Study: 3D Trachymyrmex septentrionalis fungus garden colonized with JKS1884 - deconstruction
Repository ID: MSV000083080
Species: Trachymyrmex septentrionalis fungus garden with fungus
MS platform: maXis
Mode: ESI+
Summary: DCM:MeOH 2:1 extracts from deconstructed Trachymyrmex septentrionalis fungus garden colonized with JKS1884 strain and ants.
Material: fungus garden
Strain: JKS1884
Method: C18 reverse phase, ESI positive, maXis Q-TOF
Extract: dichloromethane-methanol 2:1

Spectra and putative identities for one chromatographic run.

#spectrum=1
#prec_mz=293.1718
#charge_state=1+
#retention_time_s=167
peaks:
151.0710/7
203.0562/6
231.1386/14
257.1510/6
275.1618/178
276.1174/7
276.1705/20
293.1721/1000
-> The ion is C15H26NaO4+.
Peak formulas, by exact mass: m/z 293.1721 C15H26NaO4+ precursor; m/z 275.1618 C15H24NaO3+

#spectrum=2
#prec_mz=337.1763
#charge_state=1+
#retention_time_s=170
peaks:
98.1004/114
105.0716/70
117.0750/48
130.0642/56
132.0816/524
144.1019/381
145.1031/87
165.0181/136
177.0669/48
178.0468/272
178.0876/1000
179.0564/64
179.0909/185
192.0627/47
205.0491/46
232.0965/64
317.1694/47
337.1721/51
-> Likely formula C17H24N2O5 ([M+H]+, ion C17H25N2O5+). Class: Carboxylic acids and derivatives.
Peak formulas, by exact mass: m/z 232.0965 C13H14NO3+; m/z 205.0491 C11H9O4+; m/z 178.0876 C10H12NO2+; m/z 177.0669 C9H9N2O2+; m/z 165.0181 C8H5O4+; m/z 144.1019 C7H14NO2+; m/z 132.0816 C9H10N+
Possible structures for C17H24N2O5 [M+H]+ (probability): CC(C)CC(NC(=O)C(Cc1ccccc1)NCC(=O)O)C(=O)O, p=49%; CC(C)CC(NC(=O)CNC(Cc1ccccc1)C(=O)O)C(=O)O (in silico), p=5%; none of these, p=46%

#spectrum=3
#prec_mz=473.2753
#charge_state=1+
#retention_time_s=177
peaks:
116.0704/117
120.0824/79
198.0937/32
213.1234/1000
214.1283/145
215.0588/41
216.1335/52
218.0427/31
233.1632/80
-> The ion is C25H37N4O5+. Class: Polypeptides.
Peak formulas, by exact mass: m/z 216.1335 C9H18N3O3+; m/z 213.1234 C10H17N2O3+; m/z 116.0704 C5H10NO2+

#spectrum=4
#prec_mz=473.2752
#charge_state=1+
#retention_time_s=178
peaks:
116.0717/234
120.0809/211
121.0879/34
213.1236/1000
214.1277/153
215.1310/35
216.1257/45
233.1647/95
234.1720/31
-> The ion is C25H37N4O5+. Class: Polypeptides.
Peak formulas, by exact mass: m/z 233.1647 C14H21N2O+; m/z 213.1236 C10H17N2O3+; m/z 120.0809 C8H10N+; m/z 116.0717 C5H10NO2+

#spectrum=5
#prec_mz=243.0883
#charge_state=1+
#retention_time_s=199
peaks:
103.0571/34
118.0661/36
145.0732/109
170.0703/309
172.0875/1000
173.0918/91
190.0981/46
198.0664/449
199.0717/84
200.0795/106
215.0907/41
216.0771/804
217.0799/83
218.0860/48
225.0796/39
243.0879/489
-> lumichrome, C12H10N4O2, [M+H]+, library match (level 2). SMILES c1(C)cc2nc3c(=O)[nH]c(=O)[nH]c3nc2cc1C. Class: Organoheterocyclic compounds > Pteridines and derivatives.
Peak formulas, by exact mass: m/z 243.0879 C12H11N4O2+ precursor; m/z 216.0771 C11H10N3O2+; m/z 198.0664 C11H8N3O+; m/z 172.0875 C10H10N3+; m/z 118.0661 C8H8N+

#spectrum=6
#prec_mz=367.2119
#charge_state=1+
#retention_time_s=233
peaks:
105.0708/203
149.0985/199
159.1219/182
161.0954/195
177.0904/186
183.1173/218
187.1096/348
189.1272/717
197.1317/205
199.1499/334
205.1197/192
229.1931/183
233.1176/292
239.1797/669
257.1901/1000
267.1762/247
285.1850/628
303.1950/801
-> Likely formula C20H30O6 ([M+H]+, ion C20H31O6+).
Peak formulas, by exact mass: m/z 303.1950 C19H27O3+; m/z 285.1850 C19H25O2+; m/z 267.1762 C19H23O+; m/z 257.1901 C18H25O+; m/z 239.1797 C18H23+; m/z 233.1176 C14H17O3+; m/z 189.1272 C13H17O+; m/z 183.1173 C14H15+; m/z 177.0904 C11H13O2+; m/z 105.0708 C8H9+

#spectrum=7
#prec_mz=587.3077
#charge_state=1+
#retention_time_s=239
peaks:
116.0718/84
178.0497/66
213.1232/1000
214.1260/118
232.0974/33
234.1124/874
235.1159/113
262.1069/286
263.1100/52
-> The ion is C30H43N4O8+. Another ion of the same compound would help confirm this.
Peak formulas, by exact mass: m/z 262.1069 C14H16NO4+; m/z 234.1124 C13H16NO3+; m/z 213.1232 C10H17N2O3+; m/z 178.0497 C9H8NO3+; m/z 116.0718 C5H10NO2+

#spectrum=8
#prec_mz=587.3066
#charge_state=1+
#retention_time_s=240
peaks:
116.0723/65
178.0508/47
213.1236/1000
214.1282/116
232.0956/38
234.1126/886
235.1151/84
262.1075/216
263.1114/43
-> The ion is C30H43N4O8+. Another ion of the same compound would help confirm this.
Peak formulas, by exact mass: m/z 262.1075 C14H16NO4+; m/z 234.1126 C13H16NO3+; m/z 213.1236 C10H17N2O3+; m/z 178.0508 C9H8NO3+

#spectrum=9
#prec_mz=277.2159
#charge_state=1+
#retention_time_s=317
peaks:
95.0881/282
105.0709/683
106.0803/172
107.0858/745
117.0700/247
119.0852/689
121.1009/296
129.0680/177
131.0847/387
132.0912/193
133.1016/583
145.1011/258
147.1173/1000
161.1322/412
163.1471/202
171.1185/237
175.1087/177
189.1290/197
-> The ion is C18H29O2+.
Peak formulas, by exact mass: m/z 161.1322 C12H17+; m/z 147.1173 C11H15+; m/z 145.1011 C11H13+; m/z 133.1016 C10H13+; m/z 121.1009 C9H13+; m/z 119.0852 C9H11+; m/z 117.0700 C9H9+; m/z 107.0858 C8H11+; m/z 105.0709 C8H9+

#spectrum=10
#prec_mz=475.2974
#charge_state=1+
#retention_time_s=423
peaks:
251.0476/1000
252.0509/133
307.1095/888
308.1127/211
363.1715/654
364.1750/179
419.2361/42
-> Likely formula C28H43O4P ([M+H]+, ion C28H44O4P+). Class: Organic phosphoric acids and derivatives.
Peak formulas, by exact mass: m/z 419.2361 C24H36O4P+; m/z 363.1715 C20H28O4P+; m/z 307.1095 C16H20O4P+; m/z 251.0476 C12H12O4P+
Possible structures for C28H43O4P [M+H]+ (probability): bis(2,4-ditert-butylphenyl) hydrogen phosphate, CC(C)(C)c1ccc(OP(=O)(O)Oc2ccc(C(C)(C)C)cc2C(C)(C)C)c(C(C)(C)C)c1, p=30%; bis(2,6-ditert-butylphenyl) hydrogen phosphate, CC(C)(C)c1cccc(C(C)(C)C)c1OP(=O)(O)Oc1c(C(C)(C)C)cccc1C(C)(C)C, p=7%; CC(C)(C)CC(C)(C)c1ccc(OP(=O)(O)Oc2ccc(C(C)(C)CC(C)(C)C)cc2)cc1, p=4%; bis(3,5-ditert-butylphenyl) hydrogen phosphate, CC(C)(C)c1cc(OP(=O)(O)Oc2cc(C(C)(C)C)cc(C(C)(C)C)c2)cc(C(C)(C)C)c1, p=3%; none of these, p=56%

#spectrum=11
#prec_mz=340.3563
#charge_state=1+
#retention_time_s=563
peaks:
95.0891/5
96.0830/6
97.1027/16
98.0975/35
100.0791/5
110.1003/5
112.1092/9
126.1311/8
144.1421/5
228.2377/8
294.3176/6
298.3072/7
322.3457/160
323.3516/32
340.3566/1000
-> Likely formula C22H45NO ([M+H]+, ion C22H46NO+).
Peak formulas, by exact mass: m/z 340.3566 C22H46NO+ precursor; m/z 322.3457 C22H44N+; m/z 98.0975 C6H12N+
Possible structures for C22H45NO [M+H]+ (probability): 2-[[(Z)-icos-11-enyl]amino]ethanol, CCCCCCCCC=CCCCCCCCCCCNCCO, p=28%; 3-(nonadec-1-enylamino)propan-1-ol, CCCCCCCCCCCCCCCCCC=CNCCCO, p=6%; CCCCCCCCCCCCCCCCC1CCC(O)C(C)N1 (in silico), p=3%; none of these, p=63%

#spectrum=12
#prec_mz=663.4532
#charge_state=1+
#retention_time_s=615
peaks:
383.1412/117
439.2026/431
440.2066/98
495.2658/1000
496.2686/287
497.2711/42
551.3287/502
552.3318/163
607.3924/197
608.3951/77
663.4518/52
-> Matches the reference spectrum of Tris(2,4-di-tert-butylphenyl)phosphate. Formula C42H63O4P, ion [M+H]+, structure CC(C)(C)c1ccc(OP(=O)(Oc2ccc(C(C)(C)C)cc2C(C)(C)C)Oc2ccc(C(C)(C)C)cc2C(C)(C)C)c(C(C)(C)C)c1. Belongs to Organic acids and derivatives / Organic phosphoric acids and derivatives.
Peak formulas, by exact mass: m/z 663.4518 C42H64O4P+ precursor; m/z 607.3924 C38H56O4P+; m/z 551.3287 C34H48O4P+; m/z 495.2658 C30H40O4P+; m/z 439.2026 C26H32O4P+; m/z 383.1412 C22H24O4P+

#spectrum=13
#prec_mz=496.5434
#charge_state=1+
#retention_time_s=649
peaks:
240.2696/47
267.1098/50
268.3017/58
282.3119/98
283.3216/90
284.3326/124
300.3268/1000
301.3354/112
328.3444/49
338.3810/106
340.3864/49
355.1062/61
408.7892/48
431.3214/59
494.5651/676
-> The ion is C33H70NO+.
Peak formulas, by exact mass: m/z 300.3268 C19H42NO+; m/z 284.3326 C19H42N+; m/z 268.3017 C18H38N+; m/z 240.2696 C16H34N+
